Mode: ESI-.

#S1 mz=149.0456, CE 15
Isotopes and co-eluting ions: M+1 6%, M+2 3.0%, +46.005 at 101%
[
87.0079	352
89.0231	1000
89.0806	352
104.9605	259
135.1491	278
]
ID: Composition C5H9O5-; not identified further. (p = 1.00). Observed at 48 s.
Assigned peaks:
- 89.0231 = C3H5O3- (C2H4O2 lost)
- 87.0079 = C3H3O3- (C2H6O2 lost)

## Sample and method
Mass spectrometer: Waters SYNAPT G2-S
